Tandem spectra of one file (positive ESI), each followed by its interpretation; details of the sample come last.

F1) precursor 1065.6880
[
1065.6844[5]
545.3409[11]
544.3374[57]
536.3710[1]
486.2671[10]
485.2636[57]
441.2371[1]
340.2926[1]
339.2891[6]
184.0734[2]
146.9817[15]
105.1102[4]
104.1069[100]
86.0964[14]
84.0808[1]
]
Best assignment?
Composition C52H104N2NaO14P2+; not identified further. Class: Glycerophospholipids. Retention time: 6.8 min.
Peak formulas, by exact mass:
1065.6844 C52H104N2NaO14P2+ precursor
146.9817 C2H5NaO4P+
104.1069 C5H14NO+
86.0964 C5H12N+

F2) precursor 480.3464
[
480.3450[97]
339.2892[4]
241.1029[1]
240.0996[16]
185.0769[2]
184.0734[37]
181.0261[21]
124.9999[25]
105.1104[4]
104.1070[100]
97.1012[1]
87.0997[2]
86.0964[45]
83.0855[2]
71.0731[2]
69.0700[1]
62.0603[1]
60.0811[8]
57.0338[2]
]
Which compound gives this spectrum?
C24H51NO6P+; most likely C24H50NO6P as [M+H]+. No structure assigned. Class: Glycerophospholipids. Retention time: 6.8 min.
Peak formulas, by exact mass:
480.3450 C24H51NO6P+ precursor
339.2892 C21H39O3+
240.0996 C8H19NO5P+
184.0734 C5H15NO4P+
181.0261 C5H10O5P+
124.9999 C2H6O4P+
104.1070 C5H14NO+
86.0964 C5H12N+
60.0811 C3H10N+

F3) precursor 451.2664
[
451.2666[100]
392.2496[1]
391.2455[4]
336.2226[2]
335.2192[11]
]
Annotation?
C23H40NaO7+; most likely C23H40O7 as [M+Na]+. No structure assigned. Retention time: 6.8 min.
Peak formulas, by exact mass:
451.2666 C23H40NaO7+ precursor
391.2455 C21H36NaO5+ (C2H4O2 lost)
335.2192 C18H32NaO4+

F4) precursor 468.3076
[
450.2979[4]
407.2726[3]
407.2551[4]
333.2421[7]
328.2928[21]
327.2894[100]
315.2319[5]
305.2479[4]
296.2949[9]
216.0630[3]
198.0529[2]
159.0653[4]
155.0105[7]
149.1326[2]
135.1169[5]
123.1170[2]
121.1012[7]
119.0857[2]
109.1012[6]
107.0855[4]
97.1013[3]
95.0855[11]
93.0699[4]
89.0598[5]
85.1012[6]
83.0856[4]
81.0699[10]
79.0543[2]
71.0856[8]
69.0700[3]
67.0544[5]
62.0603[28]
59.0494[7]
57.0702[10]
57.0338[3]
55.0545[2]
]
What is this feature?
Fragments are those of a lysophosphatidylethanolamine. Mass fits LPE 17:0, C22H46NO7P, as [M+H]+. The spectrum gives chain length, not branching or attachment site. Retention time: 6.8 min.
Peak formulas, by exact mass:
450.2979 C22H45NO6P+ (H2O lost)
333.2421 C21H33O3+
327.2894 C20H39O3+
315.2319 C21H31O2+
296.2949 C19H38NO+
159.0653 C7H11O4+
155.0105 C3H8O5P+
135.1169 C10H15+
121.1012 C9H13+
109.1012 C8H13+
107.0855 C8H11+
95.0855 C7H11+
93.0699 C7H9+
89.0598 C4H9O2+
85.1012 C6H13+
83.0856 C6H11+
81.0699 C6H9+
71.0856 C5H11+
67.0544 C5H7+
62.0603 C2H8NO+
59.0494 C3H7O+
57.0702 C4H9+

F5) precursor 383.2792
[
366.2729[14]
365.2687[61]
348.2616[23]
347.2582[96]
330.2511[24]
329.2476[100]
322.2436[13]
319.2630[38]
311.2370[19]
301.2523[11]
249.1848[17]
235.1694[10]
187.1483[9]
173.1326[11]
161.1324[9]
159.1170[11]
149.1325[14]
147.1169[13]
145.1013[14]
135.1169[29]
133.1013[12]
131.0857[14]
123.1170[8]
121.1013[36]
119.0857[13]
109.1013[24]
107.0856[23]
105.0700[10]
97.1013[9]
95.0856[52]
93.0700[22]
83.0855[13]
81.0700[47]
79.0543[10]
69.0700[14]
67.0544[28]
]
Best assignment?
Composition C22H39O5+; not identified further. Retention time: 6.8 min.
Peak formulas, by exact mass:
365.2687 C22H37O4+ (H2O lost)
347.2582 C22H35O3+ (2 H2O lost)
329.2476 C22H33O2+ (3 H2O lost)
319.2630 C21H35O2+ (CH2O2 + H2O lost)
311.2370 C22H31O+ (H8O4 lost)
301.2523 C21H33O+ (CH6O4 lost)
249.1848 C16H25O2+
235.1694 C15H23O2+
187.1483 C14H19+
173.1326 C13H17+
161.1324 C12H17+
159.1170 C12H15+
149.1325 C11H17+
147.1169 C11H15+
145.1013 C11H13+
135.1169 C10H15+
133.1013 C10H13+
131.0857 C10H11+
123.1170 C9H15+
121.1013 C9H13+
119.0857 C9H11+
109.1013 C8H13+
107.0856 C8H11+
105.0700 C8H9+
97.1013 C7H13+
95.0856 C7H11+
93.0700 C7H9+
83.0855 C6H11+
81.0700 C6H9+
79.0543 C6H7+
69.0700 C5H9+
67.0544 C5H7+

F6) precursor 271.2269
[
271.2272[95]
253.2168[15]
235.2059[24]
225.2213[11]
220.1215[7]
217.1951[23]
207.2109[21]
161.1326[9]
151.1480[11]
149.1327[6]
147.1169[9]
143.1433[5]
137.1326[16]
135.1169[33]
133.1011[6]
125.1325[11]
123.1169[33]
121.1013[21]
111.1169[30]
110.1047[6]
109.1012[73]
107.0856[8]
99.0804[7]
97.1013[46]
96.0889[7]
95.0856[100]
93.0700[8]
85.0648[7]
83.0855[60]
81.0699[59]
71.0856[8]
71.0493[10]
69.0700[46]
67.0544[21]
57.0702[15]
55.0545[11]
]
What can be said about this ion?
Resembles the [M+H]+ spectrum of FA 16:1 (m/z 255.2319); the precursor differs by +O. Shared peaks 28, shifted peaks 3. Likely C16H30O3, observed as [M+H]+. Suggests an extra oxygen (hydroxylated or oxidized form). The link is tentative. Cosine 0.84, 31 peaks. Retention time: 6.8 min.
Peak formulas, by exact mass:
271.2272 C16H31O3+ precursor
253.2168 C16H29O2+ (H2O lost)
235.2059 C16H27O+ (2 H2O lost)
151.1480 C11H19+
149.1327 C11H17+
137.1326 C10H17+
135.1169 C10H15+
125.1325 C9H17+
123.1169 C9H15+
121.1013 C9H13+
111.1169 C8H15+
109.1012 C8H13+
107.0856 C8H11+
99.0804 C6H11O+
97.1013 C7H13+
95.0856 C7H11+
93.0700 C7H9+
85.0648 C5H9O+
83.0855 C6H11+
81.0699 C6H9+
71.0856 C5H11+
71.0493 C4H7O+
69.0700 C5H9+
67.0544 C5H7+
57.0702 C4H9+
55.0545 C4H7+

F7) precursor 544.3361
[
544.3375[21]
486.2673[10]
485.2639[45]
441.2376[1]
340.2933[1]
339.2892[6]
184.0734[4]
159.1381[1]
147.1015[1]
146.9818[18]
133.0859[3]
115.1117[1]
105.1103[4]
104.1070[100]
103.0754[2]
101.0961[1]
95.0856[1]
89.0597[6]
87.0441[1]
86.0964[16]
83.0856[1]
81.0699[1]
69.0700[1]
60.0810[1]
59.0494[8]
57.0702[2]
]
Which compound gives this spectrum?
LPC 18:1, C26H52NO7P, [M+Na]+ (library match). Class: lysophosphatidylcholine. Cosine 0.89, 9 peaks. Retention time: 6.8 min.
Peak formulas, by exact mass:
544.3375 C26H52NNaO7P+ precursor
485.2639 C23H43NaO7P+ (C3H9N lost)
441.2376 C21H39NaO6P+
339.2892 C21H39O3+
146.9818 C2H5NaO4P+
104.1070 C5H14NO+
95.0856 C7H11+
86.0964 C5H12N+
83.0856 C6H11+
81.0699 C6H9+

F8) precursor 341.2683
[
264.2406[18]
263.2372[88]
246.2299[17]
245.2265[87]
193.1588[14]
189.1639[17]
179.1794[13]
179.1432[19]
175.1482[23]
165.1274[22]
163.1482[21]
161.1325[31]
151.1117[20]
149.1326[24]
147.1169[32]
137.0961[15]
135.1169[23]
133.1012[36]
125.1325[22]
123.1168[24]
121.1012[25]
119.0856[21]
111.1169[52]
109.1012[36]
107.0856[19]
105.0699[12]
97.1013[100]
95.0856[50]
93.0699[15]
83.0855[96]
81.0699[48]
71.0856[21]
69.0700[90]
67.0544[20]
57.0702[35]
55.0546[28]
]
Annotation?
Composition C20H37O4+; not identified further. Class: Fatty Acyls. Retention time: 6.9 min.
Peak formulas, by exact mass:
263.2372 C18H31O+ (C2H6O3 lost)
245.2265 C18H29+ (C2H8O4 lost)
193.1588 C13H21O+
179.1794 C13H23+
179.1432 C12H19O+
175.1482 C13H19+
165.1274 C11H17O+
163.1482 C12H19+
161.1325 C12H17+
151.1117 C10H15O+
149.1326 C11H17+
147.1169 C11H15+
137.0961 C9H13O+
135.1169 C10H15+
133.1012 C10H13+
125.1325 C9H17+
123.1168 C9H15+
121.1012 C9H13+
119.0856 C9H11+
111.1169 C8H15+
109.1012 C8H13+
107.0856 C8H11+
105.0699 C8H9+
97.1013 C7H13+
95.0856 C7H11+
93.0699 C7H9+
83.0855 C6H11+
81.0699 C6H9+
71.0856 C5H11+
69.0700 C5H9+
67.0544 C5H7+
57.0702 C4H9+
55.0546 C4H7+

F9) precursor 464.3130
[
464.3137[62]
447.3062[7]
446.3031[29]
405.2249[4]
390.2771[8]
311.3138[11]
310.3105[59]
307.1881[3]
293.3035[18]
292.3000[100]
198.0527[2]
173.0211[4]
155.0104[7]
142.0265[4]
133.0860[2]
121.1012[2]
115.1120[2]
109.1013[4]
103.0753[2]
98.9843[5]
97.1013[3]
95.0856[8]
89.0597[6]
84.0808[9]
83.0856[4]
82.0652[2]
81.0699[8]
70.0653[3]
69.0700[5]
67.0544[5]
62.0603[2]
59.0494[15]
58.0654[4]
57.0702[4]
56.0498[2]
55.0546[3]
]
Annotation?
C23H47NO6P+; most likely C23H46NO6P as [M+H]+. No structure assigned. Class: Glycerophospholipids. Retention time: 6.9 min.
Peak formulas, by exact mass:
464.3137 C23H47NO6P+ precursor
446.3031 C23H45NO5P+ (H2O lost)
390.2771 C20H41NO4P+ (C3H6O2 lost)
310.3105 C20H40NO+
292.3000 C20H38N+
173.0211 C3H10O6P+
155.0104 C3H8O5P+
142.0265 C2H9NO4P+
98.9843 H4O4P+
95.0856 C7H11+
84.0808 C5H10N+
83.0856 C6H11+
81.0699 C6H9+
69.0700 C5H9+
67.0544 C5H7+
59.0494 C3H7O+
57.0702 C4H9+
Ranked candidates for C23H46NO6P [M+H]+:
13% CCCCCC=CCC=CCCCCCCCCNCCOP(=O)(O)OCC(O)CO (in silico)
87% other

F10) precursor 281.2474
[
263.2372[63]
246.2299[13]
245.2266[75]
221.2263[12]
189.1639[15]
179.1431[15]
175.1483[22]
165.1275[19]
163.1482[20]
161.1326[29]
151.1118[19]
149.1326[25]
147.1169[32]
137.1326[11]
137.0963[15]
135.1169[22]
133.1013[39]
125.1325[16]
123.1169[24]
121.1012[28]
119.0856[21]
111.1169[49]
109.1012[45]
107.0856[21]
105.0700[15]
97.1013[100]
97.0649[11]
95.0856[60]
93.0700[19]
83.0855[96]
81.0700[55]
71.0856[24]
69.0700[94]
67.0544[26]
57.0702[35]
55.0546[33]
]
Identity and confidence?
Composition C18H33O2+; not identified further. Class: Fatty Acyls. Retention time: 6.9 min.
Peak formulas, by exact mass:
263.2372 C18H31O+ (H2O lost)
245.2266 C18H29+ (2 H2O lost)
221.2263 C16H29+ (C2H4O2 lost)
179.1431 C12H19O+
165.1275 C11H17O+
163.1482 C12H19+
151.1118 C10H15O+
149.1326 C11H17+
147.1169 C11H15+
137.1326 C10H17+
137.0963 C9H13O+
135.1169 C10H15+
133.1013 C10H13+
125.1325 C9H17+
123.1169 C9H15+
121.1012 C9H13+
119.0856 C9H11+
111.1169 C8H15+
109.1012 C8H13+
107.0856 C8H11+
105.0700 C8H9+
97.1013 C7H13+
97.0649 C6H9O+
95.0856 C7H11+
93.0700 C7H9+
83.0855 C6H11+
81.0700 C6H9+
71.0856 C5H11+
69.0700 C5H9+
67.0544 C5H7+
57.0702 C4H9+
55.0546 C4H7+

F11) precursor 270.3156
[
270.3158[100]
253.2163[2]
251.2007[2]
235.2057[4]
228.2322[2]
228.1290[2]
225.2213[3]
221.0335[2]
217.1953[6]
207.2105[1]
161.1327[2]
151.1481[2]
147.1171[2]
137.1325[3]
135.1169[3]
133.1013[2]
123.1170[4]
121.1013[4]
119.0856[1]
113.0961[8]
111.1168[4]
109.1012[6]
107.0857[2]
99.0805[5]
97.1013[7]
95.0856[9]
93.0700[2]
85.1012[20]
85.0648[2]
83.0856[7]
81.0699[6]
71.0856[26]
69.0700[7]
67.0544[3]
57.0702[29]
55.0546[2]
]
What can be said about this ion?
Composition C18H40N+; not identified further. Class: Organonitrogen compounds. Retention time: 6.9 min.
Peak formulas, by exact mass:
270.3158 C18H40N+ precursor
111.1168 C8H15+
97.1013 C7H13+
85.1012 C6H13+
83.0856 C6H11+
71.0856 C5H11+
69.0700 C5H9+
57.0702 C4H9+
55.0546 C4H7+

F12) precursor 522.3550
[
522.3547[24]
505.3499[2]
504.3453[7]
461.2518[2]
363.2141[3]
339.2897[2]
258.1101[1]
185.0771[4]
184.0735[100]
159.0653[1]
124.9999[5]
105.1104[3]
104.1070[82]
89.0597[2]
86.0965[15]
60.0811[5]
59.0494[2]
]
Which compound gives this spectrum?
Fragments are those of a lysophosphatidylcholine. Mass fits LPC 18:1, C26H52NO7P, as [M+H]+. Retention time: 6.9 min.
Peak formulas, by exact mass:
522.3547 C26H53NO7P+ precursor
504.3453 C26H51NO6P+ (H2O lost)
184.0735 C5H15NO4P+
124.9999 C2H6O4P+
104.1070 C5H14NO+
86.0965 C5H12N+
60.0811 C3H10N+

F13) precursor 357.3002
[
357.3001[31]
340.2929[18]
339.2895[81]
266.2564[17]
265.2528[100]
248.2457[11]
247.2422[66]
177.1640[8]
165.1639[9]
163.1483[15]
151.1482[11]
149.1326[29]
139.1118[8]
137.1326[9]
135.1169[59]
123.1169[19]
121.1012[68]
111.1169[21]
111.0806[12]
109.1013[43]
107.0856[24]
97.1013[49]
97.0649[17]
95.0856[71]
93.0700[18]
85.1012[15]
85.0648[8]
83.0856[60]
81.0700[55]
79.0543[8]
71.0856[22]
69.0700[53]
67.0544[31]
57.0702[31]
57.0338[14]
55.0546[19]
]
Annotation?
[M+H]+ of MG 18:1, C21H40O4; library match, given at the level the spectrum supports. Compound class: monoacylglycerol. Retention time: 6.9 min.
Peak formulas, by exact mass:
357.3001 C21H41O4+ precursor
339.2895 C21H39O3+ (H2O lost)
265.2528 C18H33O+ (C3H8O3 lost)
247.2422 C18H31+
177.1640 C13H21+
165.1639 C12H21+
163.1483 C12H19+
151.1482 C11H19+
149.1326 C11H17+
139.1118 C9H15O+
137.1326 C10H17+
135.1169 C10H15+
123.1169 C9H15+
121.1012 C9H13+
111.1169 C8H15+
111.0806 C7H11O+
109.1013 C8H13+
107.0856 C8H11+
97.1013 C7H13+
97.0649 C6H9O+
95.0856 C7H11+
93.0700 C7H9+
85.1012 C6H13+
85.0648 C5H9O+
83.0856 C6H11+
81.0700 C6H9+
79.0543 C6H7+
71.0856 C5H11+
69.0700 C5H9+
67.0544 C5H7+
57.0702 C4H9+
57.0338 C3H5O+
55.0546 C4H7+

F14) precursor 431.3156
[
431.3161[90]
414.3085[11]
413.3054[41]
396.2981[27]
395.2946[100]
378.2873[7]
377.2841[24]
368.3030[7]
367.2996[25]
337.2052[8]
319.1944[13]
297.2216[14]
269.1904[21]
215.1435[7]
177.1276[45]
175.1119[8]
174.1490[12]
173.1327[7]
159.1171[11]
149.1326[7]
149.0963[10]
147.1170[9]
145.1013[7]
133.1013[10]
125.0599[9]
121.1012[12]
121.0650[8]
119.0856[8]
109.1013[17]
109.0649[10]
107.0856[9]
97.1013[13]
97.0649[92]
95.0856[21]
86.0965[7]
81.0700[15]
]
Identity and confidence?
Level 2: C27H42O4 | [M+H]+ | CC(CCCC(C)C1CCC2C3C(O)CC4=CC(=O)CCC4(C)C3CCC12C)C(=O)O. Class: Steroids and steroid derivatives. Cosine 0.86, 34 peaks. Retention time: 6.9 min.
Peak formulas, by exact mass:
431.3161 C27H43O4+ precursor
413.3054 C27H41O3+ (H2O lost)
395.2946 C27H39O2+ (2 H2O lost)
377.2841 C27H37O+ (3 H2O lost)
367.2996 C26H39O+ (CH2O2 + H2O lost)
297.2216 C21H29O+
269.1904 C19H25O+
215.1435 C15H19O+
177.1276 C12H17O+
175.1119 C12H15O+
173.1327 C13H17+
159.1171 C12H15+
149.0963 C10H13O+
147.1170 C11H15+
145.1013 C11H13+
133.1013 C10H13+
125.0599 C7H9O2+
121.1012 C9H13+
119.0856 C9H11+
109.1013 C8H13+
107.0856 C8H11+
97.0649 C6H9O+
95.0856 C7H11+
81.0700 C6H9+

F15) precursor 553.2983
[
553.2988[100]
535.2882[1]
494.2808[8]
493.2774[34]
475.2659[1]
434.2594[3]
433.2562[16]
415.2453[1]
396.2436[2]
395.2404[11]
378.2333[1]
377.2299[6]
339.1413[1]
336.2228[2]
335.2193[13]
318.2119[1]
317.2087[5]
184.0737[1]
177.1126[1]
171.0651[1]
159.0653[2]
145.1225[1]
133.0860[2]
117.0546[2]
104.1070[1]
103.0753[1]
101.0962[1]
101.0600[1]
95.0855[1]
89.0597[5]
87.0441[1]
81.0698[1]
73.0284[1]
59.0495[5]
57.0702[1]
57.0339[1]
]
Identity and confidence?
C27H46NaO10+; most likely C27H46O10 as [M+Na]+. No structure assigned. Retention time: 6.9 min.
Peak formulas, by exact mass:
553.2988 C27H46NaO10+ precursor
493.2774 C25H42NaO8+ (C2H4O2 lost)
433.2562 C23H38NaO6+
395.2404 C20H36NaO6+
377.2299 C20H34NaO5+
335.2193 C18H32NaO4+
317.2087 C18H30NaO3+
159.0653 C7H11O4+
133.0860 C6H13O3+
117.0546 C5H9O3+
89.0597 C4H9O2+
59.0495 C3H7O+

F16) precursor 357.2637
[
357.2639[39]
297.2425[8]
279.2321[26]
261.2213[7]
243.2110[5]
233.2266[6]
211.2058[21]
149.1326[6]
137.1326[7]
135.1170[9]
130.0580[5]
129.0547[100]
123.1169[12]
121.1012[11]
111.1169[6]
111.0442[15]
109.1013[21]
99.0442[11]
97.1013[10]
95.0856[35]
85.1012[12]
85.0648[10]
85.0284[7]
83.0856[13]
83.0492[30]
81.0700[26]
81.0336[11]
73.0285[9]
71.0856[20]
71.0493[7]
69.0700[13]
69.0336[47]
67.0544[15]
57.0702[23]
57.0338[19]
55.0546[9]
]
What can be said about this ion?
Composition C20H37O5+; not identified further. Retention time: 7.0 min.
Peak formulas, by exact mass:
357.2639 C20H37O5+ precursor
297.2425 C18H33O3+ (C2H4O2 lost)
279.2321 C18H31O2+ (C2H6O3 lost)
261.2213 C18H29O+ (C2H8O4 lost)
243.2110 C18H27+
233.2266 C17H29+
211.2058 C14H27O+
149.1326 C11H17+
137.1326 C10H17+
135.1170 C10H15+
129.0547 C6H9O3+
123.1169 C9H15+
121.1012 C9H13+
111.1169 C8H15+
111.0442 C6H7O2+
109.1013 C8H13+
99.0442 C5H7O2+
97.1013 C7H13+
95.0856 C7H11+
85.1012 C6H13+
85.0648 C5H9O+
85.0284 C4H5O2+
83.0856 C6H11+
83.0492 C5H7O+
81.0700 C6H9+
81.0336 C5H5O+
73.0285 C3H5O2+
71.0856 C5H11+
71.0493 C4H7O+
69.0700 C5H9+
69.0336 C4H5O+
67.0544 C5H7+
57.0702 C4H9+
57.0338 C3H5O+
55.0546 C4H7+
Ranked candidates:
15% CCCCCCCCCCCCCC(=O)OCC(O)C1OCC(O)C1O as [M+H-H2O]+
8% [(2S,3R,4R,5R)-2,3,4,5,6-pentahydroxyhexyl] tetradecanoate, CCCCCCCCCCCCCC(=O)OCC(O)C(O)C(O)C(O)CO as [M+H-2H2O]+
5% CCCCCCCCCCCCCC(=O)OC(C(O)CO)C(O)C(O)CO as [M+H-2H2O]+
5% CCCCCCCCCCCCCC(=O)OC(CO)C(O)C(O)C(O)CO as [M+H-2H2O]+
4% CCCCCCCCCCCCCC(=O)OC(CO)C1OCC(O)C1O as [M+H-H2O]+
63% other

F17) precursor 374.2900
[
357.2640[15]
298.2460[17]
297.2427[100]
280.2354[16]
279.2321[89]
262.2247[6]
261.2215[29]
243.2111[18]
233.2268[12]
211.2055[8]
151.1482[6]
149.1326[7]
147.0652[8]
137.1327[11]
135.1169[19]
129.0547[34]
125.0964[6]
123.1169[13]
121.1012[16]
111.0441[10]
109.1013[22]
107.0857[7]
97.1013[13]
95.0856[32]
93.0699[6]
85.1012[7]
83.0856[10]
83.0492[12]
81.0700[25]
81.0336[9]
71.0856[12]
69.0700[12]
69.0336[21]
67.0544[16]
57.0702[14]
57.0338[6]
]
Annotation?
Composition C20H40NO5+; not identified further. Retention time: 7.0 min.
Peak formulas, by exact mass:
357.2640 C20H37O5+ (NH3 lost)
297.2427 C18H33O3+ (C2H7NO2 lost)
279.2321 C18H31O2+ (C2H9NO3 lost)
261.2215 C18H29O+
243.2111 C18H27+
233.2268 C17H29+
211.2055 C14H27O+
151.1482 C11H19+
149.1326 C11H17+
147.0652 C6H11O4+
137.1327 C10H17+
135.1169 C10H15+
129.0547 C6H9O3+
125.0964 C8H13O+
123.1169 C9H15+
121.1012 C9H13+
111.0441 C6H7O2+
109.1013 C8H13+
107.0857 C8H11+
97.1013 C7H13+
95.0856 C7H11+
93.0699 C7H9+
85.1012 C6H13+
83.0856 C6H11+
83.0492 C5H7O+
81.0700 C6H9+
81.0336 C5H5O+
71.0856 C5H11+
69.0700 C5H9+
69.0336 C4H5O+
67.0544 C5H7+
57.0702 C4H9+
57.0338 C3H5O+

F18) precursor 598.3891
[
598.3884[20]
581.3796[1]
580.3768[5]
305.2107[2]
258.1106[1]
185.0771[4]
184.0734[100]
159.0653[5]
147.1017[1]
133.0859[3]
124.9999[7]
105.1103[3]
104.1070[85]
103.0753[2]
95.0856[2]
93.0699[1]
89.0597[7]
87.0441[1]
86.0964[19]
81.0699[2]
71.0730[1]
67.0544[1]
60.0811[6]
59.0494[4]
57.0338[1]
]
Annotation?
Level 3: LPC 24:5 | C32H56NO7P | [M+H]+. Retention time: 7.1 min.
Peak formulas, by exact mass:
598.3884 C32H57NO7P+ precursor
580.3768 C32H55NO6P+ (H2O lost)
184.0734 C5H15NO4P+
159.0653 C7H11O4+
124.9999 C2H6O4P+
104.1070 C5H14NO+
86.0964 C5H12N+
60.0811 C3H10N+
59.0494 C3H7O+

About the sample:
Organism: Baboon
Acquired on: Q Exactive
Preparation in this study: Polar C18 column, positive polarity, Q Exactive Plus, data-dependent MS2.
Study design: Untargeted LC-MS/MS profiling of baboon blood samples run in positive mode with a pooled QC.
Sample: material: blood; method: Polar C18, positive polarity, Q Exactive Plus, ddMS2
Study: UTEP Baboon Blood Polar-C18 Positive-Polarity QExactivePlus ddMS2
